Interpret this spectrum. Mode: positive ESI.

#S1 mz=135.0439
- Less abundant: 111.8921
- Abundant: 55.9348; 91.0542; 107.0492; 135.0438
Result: Ion formula C8H7O2+; adduct and structure open. May be an in-source fragment. Confidence 1.00. Observed at 2.1 min.
Peak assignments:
  91.0542: C7H7+
  107.0492: C7H7O+
  135.0438: precursor

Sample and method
Acquired on: Q Exactive
Run type: blank
Method: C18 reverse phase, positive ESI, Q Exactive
Project: ONR Primary Bile acids
Accession: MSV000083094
